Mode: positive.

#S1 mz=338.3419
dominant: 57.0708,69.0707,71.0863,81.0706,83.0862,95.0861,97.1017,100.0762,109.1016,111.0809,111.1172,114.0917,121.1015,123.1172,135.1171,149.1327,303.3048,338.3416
Lipid FA 22:1 amide (C22H43NO, [M+H]+), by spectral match. Belongs to fatty acid amide. RT = 10.8 min.
Peak assignments: 57.0708 = C4H9+; 69.0707 = C5H9+; 71.0863 = C5H11+; 81.0706 = C6H9+; 83.0862 = C6H11+; 95.0861 = C7H11+; 97.1017 = C7H13+; 100.0762 = C5H10NO+; 109.1016 = C8H13+; 111.0809 = C7H11O+; 111.1172 = C8H15+; 114.0917 = C6H12NO+; 121.1015 = C9H13+; 123.1172 = C9H15+; 135.1171 = C10H15+; 149.1327 = C11H17+; 303.3048 = C22H39+ (H2O + NH3 lost); 338.3416 = C22H44NO+ (precursor)

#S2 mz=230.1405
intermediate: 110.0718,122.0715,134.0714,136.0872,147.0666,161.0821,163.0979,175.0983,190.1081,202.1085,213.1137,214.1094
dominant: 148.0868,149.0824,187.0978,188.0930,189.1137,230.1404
Tentative composition C12H16N5+. Another ion of the same compound would help confirm this. (p = 0.59). RT = 10.9 min.
Peak assignments: 110.0718 = C5H8N3+; 122.0715 = C6H8N3+; 134.0714 = C7H8N3+ (C5H8N2 lost); 136.0872 = C7H10N3+ (C5H6N2 lost); 147.0666 = C7H7N4+ (C5H9N lost); 148.0868 = C8H10N3+ (C4H6N2 lost); 149.0824 = C7H9N4+ (C5H7N lost); 161.0821 = C8H9N4+ (C4H7N lost); 163.0979 = C8H11N4+ (C4H5N lost); 175.0983 = C9H11N4+ (C3H5N lost); 187.0978 = C10H11N4+ (C2H5N lost); 188.0930 = C9H10N5+ (C3H6 lost); 189.1137 = C10H13N4+ (C2H3N lost); 202.1085 = C10H12N5+ (C2H4 lost); 213.1137 = C12H13N4+ (NH3 lost); 214.1094 = C11H12N5+ (CH4 lost); 230.1404 = C12H16N5+ (precursor)

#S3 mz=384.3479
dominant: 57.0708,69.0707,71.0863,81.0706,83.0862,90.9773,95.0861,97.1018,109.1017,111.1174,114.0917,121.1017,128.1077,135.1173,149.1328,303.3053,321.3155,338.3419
Ion C23H46NO3+, likely [M+H]+ of C23H45NO3; structure open. (p = 0.91). RT = 10.9 min.
Possible structures for C23H45NO3 [M+H]+ (probability): 23-amino-23-oxotricosanoic acid, NC(=O)CCCCCCCCCCCCCCCCCCCCCC(=O)O (9%); 2-amino-8-oxotricosanoic acid, CCCCCCCCCCCCCCCC(=O)CCCCCC(N)C(=O)O (5%); other (86%)
Peak assignments: 57.0708 = C4H9+; 69.0707 = C5H9+; 71.0863 = C5H11+; 81.0706 = C6H9+; 83.0862 = C6H11+; 95.0861 = C7H11+; 97.1018 = C7H13+; 109.1017 = C8H13+; 111.1174 = C8H15+; 114.0917 = C6H12NO+; 121.1017 = C9H13+; 128.1077 = C7H14NO+; 135.1173 = C10H15+; 149.1328 = C11H17+; 303.3053 = C22H39+ (CH7NO3 lost); 321.3155 = C22H41O+ (CH5NO2 lost); 338.3419 = C22H44NO+ (CH2O2 lost)

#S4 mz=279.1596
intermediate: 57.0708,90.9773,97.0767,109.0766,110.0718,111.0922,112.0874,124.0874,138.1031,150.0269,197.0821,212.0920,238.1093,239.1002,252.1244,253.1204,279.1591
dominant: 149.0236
The ion is C16H23O4+. Class: Benzene and substituted derivatives. (p = 0.96). RT = 10.9 min.
Possible structures for C16H22O4 [M+H]+ (probability): O=C1CCC2(CC1)OOC1(O2)C2CC3CC(C2)CC1C3 (10%); Dibutyl phthalate, CCCCOC(=O)c1ccccc1C(=O)OCCCC (3%); other (87%)
Peak assignments: 57.0708 = C4H9+; 149.0236 = C8H5O3+; 197.0821 = C10H13O4+ (C6H10 lost); 279.1591 = C16H23O4+ (precursor)

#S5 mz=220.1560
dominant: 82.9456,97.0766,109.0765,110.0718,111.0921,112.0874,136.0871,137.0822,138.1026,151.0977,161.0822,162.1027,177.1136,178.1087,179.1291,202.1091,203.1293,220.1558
Tentative composition C11H18N5+. (p = 0.52). RT = 10.9 min.
Peak assignments: 97.0766 = C5H9N2+; 109.0765 = C6H9N2+; 110.0718 = C5H8N3+; 111.0921 = C6H11N2+; 112.0874 = C5H10N3+; 136.0871 = C7H10N3+ (C4H8N2 lost); 137.0822 = C6H9N4+ (C5H9N lost); 138.1026 = C7H12N3+ (C4H6N2 lost); 151.0977 = C7H11N4+ (C4H7N lost); 161.0822 = C8H9N4+ (C3H9N lost); 162.1027 = C9H12N3+ (C2H6N2 lost); 178.1087 = C8H12N5+ (C3H6 lost); 179.1291 = C9H15N4+ (C2H3N lost); 203.1293 = C11H15N4+ (NH3 lost); 220.1558 = C11H18N5+ (precursor)

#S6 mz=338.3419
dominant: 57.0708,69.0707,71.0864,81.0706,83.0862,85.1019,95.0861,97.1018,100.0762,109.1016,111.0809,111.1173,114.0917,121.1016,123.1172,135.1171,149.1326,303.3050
The ion is C22H44NO+. Class: Fatty Acyls. (p = 1.00). RT = 11.0 min.
Peak assignments: 57.0708 = C4H9+; 69.0707 = C5H9+; 71.0864 = C5H11+; 81.0706 = C6H9+; 83.0862 = C6H11+; 85.1019 = C6H13+; 95.0861 = C7H11+; 97.1018 = C7H13+; 100.0762 = C5H10NO+; 109.1016 = C8H13+; 111.0809 = C7H11O+; 111.1173 = C8H15+; 114.0917 = C6H12NO+; 121.1016 = C9H13+; 123.1172 = C9H15+; 135.1171 = C10H15+; 149.1326 = C11H17+; 303.3050 = C22H39+ (H2O + NH3 lost)

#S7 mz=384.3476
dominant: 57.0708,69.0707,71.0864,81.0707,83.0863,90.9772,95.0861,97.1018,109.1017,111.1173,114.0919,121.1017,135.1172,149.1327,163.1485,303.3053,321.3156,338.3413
Ion C23H46NO3+, likely [M+H]+ of C23H45NO3; structure open. (p = 0.96). RT = 11.0 min.
Peak assignments: 57.0708 = C4H9+; 69.0707 = C5H9+; 71.0864 = C5H11+; 81.0707 = C6H9+; 83.0863 = C6H11+; 95.0861 = C7H11+; 97.1018 = C7H13+; 109.1017 = C8H13+; 111.1173 = C8H15+; 114.0919 = C6H12NO+; 121.1017 = C9H13+; 135.1172 = C10H15+; 149.1327 = C11H17+; 163.1485 = C12H19+; 303.3053 = C22H39+ (CH7NO3 lost); 321.3156 = C22H41O+ (CH5NO2 lost); 338.3413 = C22H44NO+ (CH2O2 lost)

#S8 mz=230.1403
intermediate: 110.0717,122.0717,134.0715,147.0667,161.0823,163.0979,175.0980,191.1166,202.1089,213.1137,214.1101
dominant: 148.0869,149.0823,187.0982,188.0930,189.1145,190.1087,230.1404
Tentative composition C12H16N5+. Another ion of the same compound would help confirm this. (p = 0.51). RT = 11.1 min.
Peak assignments: 110.0717 = C5H8N3+; 122.0717 = C6H8N3+; 134.0715 = C7H8N3+ (C5H8N2 lost); 147.0667 = C7H7N4+ (C5H9N lost); 148.0869 = C8H10N3+ (C4H6N2 lost); 149.0823 = C7H9N4+ (C5H7N lost); 161.0823 = C8H9N4+ (C4H7N lost); 163.0979 = C8H11N4+ (C4H5N lost); 175.0980 = C9H11N4+ (C3H5N lost); 187.0982 = C10H11N4+ (C2H5N lost); 188.0930 = C9H10N5+ (C3H6 lost); 189.1145 = C10H13N4+ (C2H3N lost); 190.1087 = C9H12N5+ (C3H4 lost); 191.1166 = C9H13N5+•; 202.1089 = C10H12N5+ (C2H4 lost); 213.1137 = C12H13N4+ (NH3 lost); 214.1101 = C11H12N5+ (CH4 lost); 230.1404 = C12H16N5+ (precursor)

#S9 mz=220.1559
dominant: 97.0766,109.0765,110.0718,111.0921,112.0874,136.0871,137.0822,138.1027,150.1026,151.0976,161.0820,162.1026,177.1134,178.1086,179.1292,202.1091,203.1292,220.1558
Tentative composition C11H18N5+. (p = 0.52). RT = 11.1 min.
Peak assignments: 97.0766 = C5H9N2+; 109.0765 = C6H9N2+; 110.0718 = C5H8N3+; 111.0921 = C6H11N2+; 112.0874 = C5H10N3+; 136.0871 = C7H10N3+ (C4H8N2 lost); 137.0822 = C6H9N4+ (C5H9N lost); 138.1027 = C7H12N3+ (C4H6N2 lost); 150.1026 = C8H12N3+ (C3H6N2 lost); 151.0976 = C7H11N4+ (C4H7N lost); 161.0820 = C8H9N4+ (C3H9N lost); 162.1026 = C9H12N3+ (C2H6N2 lost); 178.1086 = C8H12N5+ (C3H6 lost); 179.1292 = C9H15N4+ (C2H3N lost); 203.1292 = C11H15N4+ (NH3 lost); 220.1558 = C11H18N5+ (precursor)

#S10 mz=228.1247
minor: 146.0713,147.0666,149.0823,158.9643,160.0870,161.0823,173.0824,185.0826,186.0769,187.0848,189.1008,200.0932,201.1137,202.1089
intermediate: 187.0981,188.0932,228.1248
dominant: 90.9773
Not annotated. RT = 11.2 min

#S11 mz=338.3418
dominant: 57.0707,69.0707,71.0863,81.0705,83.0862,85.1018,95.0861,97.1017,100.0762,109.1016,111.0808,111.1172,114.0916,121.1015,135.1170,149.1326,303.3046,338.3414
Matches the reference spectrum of FA 22:1 amide: C22H43NO, ion [M+H]+. (fatty acid amide). RT = 11.2 min.
Peak assignments: 57.0707 = C4H9+; 69.0707 = C5H9+; 71.0863 = C5H11+; 81.0705 = C6H9+; 83.0862 = C6H11+; 85.1018 = C6H13+; 95.0861 = C7H11+; 97.1017 = C7H13+; 100.0762 = C5H10NO+; 109.1016 = C8H13+; 111.0808 = C7H11O+; 111.1172 = C8H15+; 114.0916 = C6H12NO+; 121.1015 = C9H13+; 135.1170 = C10H15+; 149.1326 = C11H17+; 303.3046 = C22H39+ (H2O + NH3 lost); 338.3414 = C22H44NO+ (precursor)

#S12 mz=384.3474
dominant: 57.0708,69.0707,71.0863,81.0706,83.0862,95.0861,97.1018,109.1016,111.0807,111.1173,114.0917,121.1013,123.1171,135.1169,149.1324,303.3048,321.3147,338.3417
Ion C23H46NO3+, likely [M+H]+ of C23H45NO3; structure open. (p = 0.96). RT = 11.2 min.
Peak assignments: 57.0708 = C4H9+; 69.0707 = C5H9+; 71.0863 = C5H11+; 81.0706 = C6H9+; 83.0862 = C6H11+; 95.0861 = C7H11+; 97.1018 = C7H13+; 109.1016 = C8H13+; 111.0807 = C7H11O+; 111.1173 = C8H15+; 114.0917 = C6H12NO+; 121.1013 = C9H13+; 123.1171 = C9H15+; 135.1169 = C10H15+; 149.1324 = C11H17+; 303.3048 = C22H39+ (CH7NO3 lost); 321.3147 = C22H41O+ (CH5NO2 lost); 338.3417 = C22H44NO+ (CH2O2 lost)

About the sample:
Organism or sample type: Mus musculus
MS platform: Q Exactive Plus
Run details: material: cells; treatment: acetamiprid; strain: Neuro-2a
Project: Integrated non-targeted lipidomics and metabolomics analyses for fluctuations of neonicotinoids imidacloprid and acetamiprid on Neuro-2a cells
